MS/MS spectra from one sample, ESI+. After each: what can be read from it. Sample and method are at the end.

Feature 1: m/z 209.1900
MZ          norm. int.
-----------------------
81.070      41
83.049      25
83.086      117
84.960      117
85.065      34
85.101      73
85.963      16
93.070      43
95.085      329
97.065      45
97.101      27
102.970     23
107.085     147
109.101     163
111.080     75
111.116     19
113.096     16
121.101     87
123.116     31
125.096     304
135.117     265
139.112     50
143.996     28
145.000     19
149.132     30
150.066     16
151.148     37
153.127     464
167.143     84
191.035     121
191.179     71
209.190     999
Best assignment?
The ion is C14H25O+. (p = 1.00). Elutes at 278 s.
Structure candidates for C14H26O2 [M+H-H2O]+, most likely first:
  2,4,7,9-Tetramethyl-5-decyne-4,7-diol, CC(C)CC(C)(O)C#CC(C)(O)CC(C)C, p=30%
  none of these, p=70%
Annotated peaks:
  m/z 81.070 C6H9+
  m/z 83.049 C5H7O+
  m/z 83.086 C6H11+
  m/z 85.065 C5H9O+
  m/z 85.101 C6H13+
  m/z 93.070 C7H9+
  m/z 95.085 C7H11+
  m/z 97.065 C6H9O+
  m/z 97.101 C7H13+
  m/z 107.085 C8H11+
  m/z 109.101 C8H13+
  m/z 111.080 C7H11O+
  m/z 111.116 C8H15+
  m/z 121.101 C9H13+
  m/z 123.116 C9H15+
  m/z 125.096 C8H13O+
  m/z 135.117 C10H15+
  m/z 139.112 C9H15O+
  m/z 149.132 C11H17+
  m/z 151.148 C11H19+
  m/z 153.127 C10H17O+
  m/z 167.143 C11H19O+
  m/z 191.179 C14H23+
  m/z 209.190 C14H25O+ (precursor)

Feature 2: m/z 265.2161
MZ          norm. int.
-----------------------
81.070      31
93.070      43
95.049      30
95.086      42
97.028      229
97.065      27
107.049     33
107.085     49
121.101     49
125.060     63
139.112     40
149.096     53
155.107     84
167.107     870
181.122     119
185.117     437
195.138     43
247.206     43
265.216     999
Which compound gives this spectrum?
The ion is C17H29O2+. (p = 0.98). Elutes at 280 s.
Annotated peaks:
  m/z 93.070 C7H9+
  m/z 95.086 C7H11+
  m/z 97.028 C5H5O2+
  m/z 107.085 C8H11+
  m/z 121.101 C9H13+
  m/z 125.060 C7H9O2+
  m/z 139.112 C9H15O+
  m/z 149.096 C10H13O+
  m/z 155.107 C9H15O2+
  m/z 167.107 C10H15O2+
  m/z 181.122 C11H17O2+
  m/z 195.138 C12H19O2+
  m/z 247.206 C17H27O+
  m/z 265.216 C17H29O2+ (precursor)

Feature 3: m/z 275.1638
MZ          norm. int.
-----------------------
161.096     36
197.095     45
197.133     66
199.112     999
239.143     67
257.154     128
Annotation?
The ion is C17H23O3+. (p = 1.00). Elutes at 286 s.
Annotated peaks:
  m/z 197.095 C14H13O+
  m/z 197.133 C15H17+
  m/z 199.112 C14H15O+
  m/z 239.143 C17H19O+
  m/z 257.154 C17H21O2+

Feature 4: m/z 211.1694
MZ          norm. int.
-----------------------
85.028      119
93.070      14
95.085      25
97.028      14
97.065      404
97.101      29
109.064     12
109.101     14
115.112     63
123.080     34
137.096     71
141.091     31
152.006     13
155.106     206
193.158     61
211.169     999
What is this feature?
The ion is C13H23O2+. (p = 1.00). Elutes at 296 s.
Annotated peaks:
  m/z 85.028 C4H5O2+
  m/z 95.085 C7H11+
  m/z 97.065 C6H9O+
  m/z 97.101 C7H13+
  m/z 115.112 C7H15O+
  m/z 123.080 C8H11O+
  m/z 137.096 C9H13O+
  m/z 141.091 C8H13O2+
  m/z 155.106 C9H15O2+
  m/z 193.158 C13H21O+
  m/z 211.169 C13H23O2+ (precursor)

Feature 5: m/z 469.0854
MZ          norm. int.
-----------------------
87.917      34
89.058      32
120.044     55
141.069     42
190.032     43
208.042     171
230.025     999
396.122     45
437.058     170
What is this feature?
Ion C21H22N2NaO5S2+, likely [M+Na]+ of C21H22N2O5S2; structure open. Another ion of the same compound would help confirm this. (p = 0.92). Elutes at 300 s.
Annotated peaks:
  m/z 120.044 C7H6NO+
  m/z 141.069 C11H9+
  m/z 208.042 C10H10NO2S+
  m/z 437.058 C20H18N2NaO4S2+

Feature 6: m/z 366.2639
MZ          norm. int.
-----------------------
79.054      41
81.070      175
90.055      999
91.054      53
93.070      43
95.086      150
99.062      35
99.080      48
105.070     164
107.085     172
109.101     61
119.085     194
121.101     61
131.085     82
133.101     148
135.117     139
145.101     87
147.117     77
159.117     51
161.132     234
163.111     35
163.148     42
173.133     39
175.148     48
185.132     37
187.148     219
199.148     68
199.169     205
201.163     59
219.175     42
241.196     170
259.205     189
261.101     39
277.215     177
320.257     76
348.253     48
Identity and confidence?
The ion is C21H36NO4+. (p = 1.00). Elutes at 302 s.
Annotated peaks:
  m/z 79.054 C6H7+
  m/z 81.070 C6H9+
  m/z 90.055 C3H8NO2+
  m/z 91.054 C7H7+
  m/z 93.070 C7H9+
  m/z 95.086 C7H11+
  m/z 99.080 C6H11O+
  m/z 105.070 C8H9+
  m/z 107.085 C8H11+
  m/z 109.101 C8H13+
  m/z 119.085 C9H11+
  m/z 121.101 C9H13+
  m/z 131.085 C10H11+
  m/z 133.101 C10H13+
  m/z 135.117 C10H15+
  m/z 145.101 C11H13+
  m/z 147.117 C11H15+
  m/z 159.117 C12H15+
  m/z 161.132 C12H17+
  m/z 163.148 C12H19+
  m/z 175.148 C13H19+
  m/z 187.148 C14H19+
  m/z 199.148 C15H19+
  m/z 199.169 C12H23O2+
  m/z 201.163 C15H21+
  m/z 219.175 C15H23O+
  m/z 241.196 C18H25+
  m/z 259.205 C18H27O+
  m/z 277.215 C18H29O2+
  m/z 348.253 C21H34NO3+

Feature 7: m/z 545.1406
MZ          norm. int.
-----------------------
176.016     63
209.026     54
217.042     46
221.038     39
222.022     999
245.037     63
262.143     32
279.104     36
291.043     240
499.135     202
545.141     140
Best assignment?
Unknown. Elutes at 304 s.

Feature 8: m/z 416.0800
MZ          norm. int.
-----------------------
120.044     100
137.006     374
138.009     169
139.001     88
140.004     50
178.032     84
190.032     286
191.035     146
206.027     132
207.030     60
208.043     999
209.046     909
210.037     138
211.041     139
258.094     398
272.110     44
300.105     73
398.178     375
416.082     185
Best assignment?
Unknown. Elutes at 306 s.

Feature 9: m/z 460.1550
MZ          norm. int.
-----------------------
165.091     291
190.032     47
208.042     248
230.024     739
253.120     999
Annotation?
The ion is C25H27NNaO4S+. Another ion of the same compound would help confirm this. (p = 0.94). Elutes at 307 s.
Annotated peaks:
  m/z 165.091 C10H13O2+
  m/z 190.032 C10H8NOS+
  m/z 208.042 C10H10NO2S+
  m/z 253.120 C15H18NaO2+

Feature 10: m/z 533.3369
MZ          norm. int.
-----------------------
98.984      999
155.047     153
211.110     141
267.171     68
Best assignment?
The ion is C24H55O8P2+. Class: Organic phosphoric acids and derivatives. (p = 0.99). Elutes at 308 s.
Structure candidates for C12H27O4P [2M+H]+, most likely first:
  Tributyl phosphate, CCCCOP(=O)(OCCCC)OCCCC, p=30%
  Triisobutyl phosphate, CC(C)COP(=O)(OCC(C)C)OCC(C)C, p=9%
  none of these, p=61%
Annotated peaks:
  m/z 98.984 H4O4P+
  m/z 155.047 C4H12O4P+
  m/z 211.110 C8H20O4P+
  m/z 267.171 C12H28O4P+

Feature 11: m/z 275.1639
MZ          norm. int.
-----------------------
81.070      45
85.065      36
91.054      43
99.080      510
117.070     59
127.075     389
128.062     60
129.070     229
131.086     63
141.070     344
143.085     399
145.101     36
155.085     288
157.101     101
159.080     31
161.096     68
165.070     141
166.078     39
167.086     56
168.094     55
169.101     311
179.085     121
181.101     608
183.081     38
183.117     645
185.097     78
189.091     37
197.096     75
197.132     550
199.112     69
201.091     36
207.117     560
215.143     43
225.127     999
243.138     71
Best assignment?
The ion is C17H23O3+. (p = 1.00). Elutes at 310 s.
Annotated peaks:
  m/z 81.070 C6H9+
  m/z 91.054 C7H7+
  m/z 99.080 C6H11O+
  m/z 117.070 C9H9+
  m/z 127.075 C7H11O2+
  m/z 129.070 C10H9+
  m/z 131.086 C10H11+
  m/z 141.070 C11H9+
  m/z 143.085 C11H11+
  m/z 155.085 C12H11+
  m/z 157.101 C12H13+
  m/z 161.096 C11H13O+
  m/z 169.101 C13H13+
  m/z 179.085 C14H11+
  m/z 181.101 C14H13+
  m/z 183.117 C14H15+
  m/z 185.097 C13H13O+
  m/z 197.096 C14H13O+
  m/z 197.132 C15H17+
  m/z 199.112 C14H15O+
  m/z 207.117 C16H15+
  m/z 215.143 C15H19O+
  m/z 225.127 C16H17O+
  m/z 243.138 C16H19O2+

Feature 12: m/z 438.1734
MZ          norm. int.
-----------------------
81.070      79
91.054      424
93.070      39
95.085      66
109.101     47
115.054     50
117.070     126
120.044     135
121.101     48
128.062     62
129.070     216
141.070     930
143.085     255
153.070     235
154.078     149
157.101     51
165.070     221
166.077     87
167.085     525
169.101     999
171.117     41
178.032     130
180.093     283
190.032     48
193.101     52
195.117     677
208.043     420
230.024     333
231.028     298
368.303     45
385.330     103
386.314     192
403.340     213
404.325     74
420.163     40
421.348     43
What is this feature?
The ion is C25H28NO4S+. (p = 0.96). Elutes at 311 s.
Annotated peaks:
  m/z 81.070 C6H9+
  m/z 91.054 C7H7+
  m/z 95.085 C7H11+
  m/z 109.101 C8H13+
  m/z 115.054 C9H7+
  m/z 117.070 C9H9+
  m/z 120.044 C7H6NO+
  m/z 121.101 C9H13+
  m/z 129.070 C10H9+
  m/z 141.070 C11H9+
  m/z 143.085 C11H11+
  m/z 153.070 C12H9+
  m/z 154.078 C12H10+•
  m/z 157.101 C12H13+
  m/z 165.070 C13H9+
  m/z 167.085 C13H11+
  m/z 169.101 C13H13+
  m/z 171.117 C13H15+
  m/z 178.032 C9H8NOS+
  m/z 180.093 C14H12+•
  m/z 190.032 C10H8NOS+
  m/z 193.101 C15H13+
  m/z 195.117 C15H15+
  m/z 208.043 C10H10NO2S+
  m/z 420.163 C25H26NO3S+

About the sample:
Species: Pseudomonas
MS platform: Q Exactive
Preparation in this study: Crude Pseudomonas extract fractionated by SPE (20-100%) and numbered chromatographic fractions; LC-MS/MS on a Q Exactive.
Sample metadata: fraction: 2
Dataset: Fractions Pseudomonas
